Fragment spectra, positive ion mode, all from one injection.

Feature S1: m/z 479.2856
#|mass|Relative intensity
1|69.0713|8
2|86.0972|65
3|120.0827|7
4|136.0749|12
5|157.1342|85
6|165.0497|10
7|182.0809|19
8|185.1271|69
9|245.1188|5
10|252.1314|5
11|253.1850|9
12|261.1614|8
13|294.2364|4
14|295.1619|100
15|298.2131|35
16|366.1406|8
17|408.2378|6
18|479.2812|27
Ion C24H39N4O6+, likely [M+H]+ of C24H38N4O6; structure open. Likely class: Polypeptides. It comes off at 649 s.
Chance of each structure for C24H38N4O6 [M+H]+: CCC(C)C(NC(=O)C(C)N)C(=O)NC(C(=O)NC(Cc1ccc(O)cc1)C(=O)O)C(C)CC (in silico) (0.07); CCC(C)C(NC(=O)C(C)N)C(=O)NC(CC(C)C)C(=O)NC(Cc1ccc(O)cc1)C(=O)O (in silico) (0.03); other (0.90)
Peak assignments: m/z 408.2378 C22H34NO6+ (loss of C2H5N3); m/z 298.2131 C15H28N3O3+; m/z 295.1619 C10H23N4O6+; m/z 261.1614 C15H21N2O2+; m/z 245.1188 C15H17O3+; m/z 182.0809 C9H12NO3+; m/z 165.0497 C4H9N2O5+; m/z 157.1342 C8H17N2O+; m/z 86.0972 C5H12N+

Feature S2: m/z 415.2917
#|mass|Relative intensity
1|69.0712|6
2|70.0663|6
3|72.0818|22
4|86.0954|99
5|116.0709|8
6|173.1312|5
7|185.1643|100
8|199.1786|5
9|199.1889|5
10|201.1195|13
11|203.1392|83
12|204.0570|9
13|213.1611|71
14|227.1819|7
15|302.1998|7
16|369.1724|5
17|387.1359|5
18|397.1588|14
Ion C20H39N4O5+, likely [M+H]+ of C20H38N4O5; structure open. Likely class: Polypeptides. It comes off at 631 s.
Peak assignments: m/z 213.1611 C11H21N2O2+; m/z 203.1392 C9H19N2O3+; m/z 185.1643 C10H21N2O+; m/z 116.0709 C5H10NO2+; m/z 86.0954 C5H12N+; m/z 72.0818 C4H10N+; m/z 70.0663 C4H8N+

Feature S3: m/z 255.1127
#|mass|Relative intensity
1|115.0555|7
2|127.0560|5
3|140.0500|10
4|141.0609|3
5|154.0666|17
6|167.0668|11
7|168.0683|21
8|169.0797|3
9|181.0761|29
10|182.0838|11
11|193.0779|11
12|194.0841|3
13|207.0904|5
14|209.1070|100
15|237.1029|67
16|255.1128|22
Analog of 3-(9H-pyrido(3,4-b)indol-1-yl)propanoic acid (O=C(O)CCc1nccc2c1[nH]c1ccccc12); mass difference +14.0157, +CH2. 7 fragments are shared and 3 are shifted. Ion C15H15N2O2+, neutral C15H14N2O2. The formula is firmer than the structure. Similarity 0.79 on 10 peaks. It comes off at 654 s.
Peak assignments: m/z 255.1128 precursor; m/z 237.1029 C15H13N2O+ (loss of H2O); m/z 209.1070 C14H13N2+ (loss of CH2O2); m/z 182.0838 C12H10N2+•; m/z 181.0761 C12H9N2+ (loss of C3H6O2); m/z 140.0500 C10H6N+; m/z 115.0555 C9H7+

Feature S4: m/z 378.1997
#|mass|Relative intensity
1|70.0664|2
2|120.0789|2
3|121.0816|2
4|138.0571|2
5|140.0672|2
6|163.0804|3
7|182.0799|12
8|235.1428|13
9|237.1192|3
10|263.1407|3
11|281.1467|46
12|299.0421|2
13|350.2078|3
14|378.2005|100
Ion C17H29N3NaO5+, likely [M+Na]+ of C17H29N3O5; structure open. Likely class: Carboxylic acids and derivatives. It comes off at 649 s.
Peak assignments: m/z 378.2005 precursor; m/z 350.2078 C16H29N3NaO4+ (loss of CO); m/z 281.1467 C12H22N2NaO4+ (loss of C5H7NO); m/z 263.1407 C14H19N2O3+; m/z 182.0799 C7H13NNaO3+; m/z 120.0789 C6H11NNa+

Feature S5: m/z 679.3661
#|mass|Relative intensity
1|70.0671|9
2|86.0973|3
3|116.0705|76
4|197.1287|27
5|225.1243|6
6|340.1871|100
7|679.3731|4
Composition C32H51N6O10+; not identified further. Likely class: Polypeptides. It comes off at 636 s.
Peak assignments: m/z 679.3731 precursor; m/z 340.1871 C16H26N3O5+; m/z 225.1243 C11H17N2O3+; m/z 197.1287 C10H17N2O2+; m/z 116.0705 C5H10NO2+

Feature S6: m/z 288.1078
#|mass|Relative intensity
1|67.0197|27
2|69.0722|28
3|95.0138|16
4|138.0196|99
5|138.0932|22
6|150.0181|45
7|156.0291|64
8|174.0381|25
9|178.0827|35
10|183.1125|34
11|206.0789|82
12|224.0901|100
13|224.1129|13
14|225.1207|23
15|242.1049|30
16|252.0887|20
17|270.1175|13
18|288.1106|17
Ion C12H18NO7+, likely [M+H]+ of C12H17NO7; structure open. Likely class: Carboxylic acids and derivatives. It comes off at 643 s.
Peak assignments: m/z 288.1106 precursor; m/z 252.0887 C12H14NO5+ (loss of 2 H2O); m/z 156.0291 C6H6NO4+; m/z 150.0181 C7H4NO3+; m/z 138.0196 C6H4NO3+; m/z 95.0138 C5H3O2+

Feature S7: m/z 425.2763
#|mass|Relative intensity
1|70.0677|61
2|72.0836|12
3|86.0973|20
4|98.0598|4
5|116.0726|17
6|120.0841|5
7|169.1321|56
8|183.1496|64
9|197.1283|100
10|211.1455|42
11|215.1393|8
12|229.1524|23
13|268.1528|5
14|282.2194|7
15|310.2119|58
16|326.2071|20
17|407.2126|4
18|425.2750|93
Ion C21H37N4O5+, likely [M+H]+ of C21H36N4O5; structure open. It comes off at 630 s.
Chance of each structure for C21H36N4O5 [M+H]+: CC(C)CC(N)C(=O)N1CCCC1C(=O)NC(C(=O)N1CCCC1C(=O)O)C(C)C (in silico) (0.11); CCC(C)C(N)C(=O)N1CCCC1C(=O)NC(C(=O)N1CCCC1C(=O)O)C(C)C (in silico) (0.03); other (0.86)
Peak assignments: m/z 425.2750 precursor; m/z 326.2071 C16H28N3O4+ (loss of C5H9NO); m/z 310.2119 C16H28N3O3+; m/z 215.1393 C10H19N2O3+; m/z 211.1455 C11H19N2O2+; m/z 197.1283 C10H17N2O2+; m/z 183.1496 C10H19N2O+; m/z 98.0598 C5H8NO+; m/z 86.0973 C5H12N+

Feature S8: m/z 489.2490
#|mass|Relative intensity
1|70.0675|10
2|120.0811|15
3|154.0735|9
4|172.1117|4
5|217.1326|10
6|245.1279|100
Composition C28H33N4O4+; not identified further. Likely class: Carboxylic acids and derivatives. It comes off at 653 s.
Peak assignments: m/z 245.1279 C14H17N2O2+; m/z 217.1326 C13H17N2O+; m/z 172.1117 C12H14N+; m/z 120.0811 C8H10N+

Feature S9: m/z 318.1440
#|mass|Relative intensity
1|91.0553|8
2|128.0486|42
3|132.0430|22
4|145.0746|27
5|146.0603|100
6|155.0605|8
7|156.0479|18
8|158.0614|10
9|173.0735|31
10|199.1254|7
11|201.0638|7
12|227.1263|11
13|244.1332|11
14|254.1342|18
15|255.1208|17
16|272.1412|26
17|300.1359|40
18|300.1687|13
Ion C16H20N3O4+, likely [M+H]+ of C16H19N3O4; structure open. It comes off at 634 s.
Peak assignments: m/z 300.1359 C16H18N3O3+ (loss of H2O); m/z 272.1412 C15H18N3O2+ (loss of CH2O2); m/z 255.1208 C11H17N3O4+•; m/z 244.1332 C15H18NO2+ (loss of CH2N2O2); m/z 227.1263 C10H17N3O3+•; m/z 158.0614 C10H8NO+; m/z 155.0605 C10H7N2+; m/z 146.0603 C9H8NO+; m/z 128.0486 C9H6N+; m/z 91.0553 C7H7+

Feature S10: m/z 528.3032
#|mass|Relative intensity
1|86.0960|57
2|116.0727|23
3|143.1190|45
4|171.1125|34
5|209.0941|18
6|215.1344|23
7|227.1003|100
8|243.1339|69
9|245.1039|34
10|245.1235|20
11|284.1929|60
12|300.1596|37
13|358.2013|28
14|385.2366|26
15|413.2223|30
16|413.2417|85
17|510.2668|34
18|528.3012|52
Ion C24H42N5O8+, likely [M+H]+ of C24H41N5O8; structure open. It comes off at 629 s.
Peak assignments: m/z 528.3012 precursor; m/z 510.2668 C24H38N4O8+•; m/z 413.2417 C19H33N4O6+; m/z 358.2013 C21H28NO4+; m/z 284.1929 C9H26N5O5+; m/z 245.1235 C9H17N4O4+; m/z 243.1339 C11H19N2O4+; m/z 209.0941 C13H11N3+•; m/z 171.1125 C8H15N2O2+; m/z 143.1190 C7H15N2O+; m/z 86.0960 C5H12N+

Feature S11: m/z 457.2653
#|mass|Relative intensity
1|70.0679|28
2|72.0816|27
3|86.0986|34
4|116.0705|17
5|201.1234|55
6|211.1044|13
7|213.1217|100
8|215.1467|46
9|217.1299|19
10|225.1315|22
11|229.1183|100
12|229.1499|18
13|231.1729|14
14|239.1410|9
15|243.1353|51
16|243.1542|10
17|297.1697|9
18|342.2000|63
Ion C21H37N4O7+, likely [M+H]+ of C21H36N4O7; structure open. It comes off at 627 s.
Peak assignments: m/z 297.1697 C16H25O5+; m/z 243.1353 C11H19N2O4+; m/z 239.1410 C12H19N2O3+; m/z 231.1729 C14H21N3+•; m/z 229.1183 C10H17N2O4+; m/z 217.1299 C8H17N4O3+; m/z 211.1044 C5H15N4O5+; m/z 201.1234 C9H17N2O3+; m/z 116.0705 C5H10NO2+; m/z 72.0816 C4H10N+

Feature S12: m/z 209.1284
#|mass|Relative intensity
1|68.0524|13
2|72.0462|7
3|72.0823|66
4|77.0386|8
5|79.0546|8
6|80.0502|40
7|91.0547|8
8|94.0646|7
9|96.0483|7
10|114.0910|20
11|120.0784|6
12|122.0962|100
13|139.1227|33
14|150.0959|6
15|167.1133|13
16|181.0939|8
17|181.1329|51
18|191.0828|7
Composition C11H17N2O2+; not identified further. Likely class: Organooxygen compounds. It comes off at 641 s.
Peak assignments: m/z 181.1329 C10H17N2O+ (loss of CO); m/z 139.1227 C8H15N2+ (loss of C3H2O2); m/z 122.0962 C8H12N+ (loss of C3H5NO2); m/z 114.0910 C6H12NO+ (loss of C5H5NO); m/z 94.0646 C6H8N+; m/z 91.0547 C7H7+; m/z 80.0502 C5H6N+; m/z 79.0546 C6H7+; m/z 77.0386 C6H5+

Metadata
Source given for the study: vinegar
Acquired on: Agilent 5977B,  TripleTOF5600
Material: commercial vinegar
Study: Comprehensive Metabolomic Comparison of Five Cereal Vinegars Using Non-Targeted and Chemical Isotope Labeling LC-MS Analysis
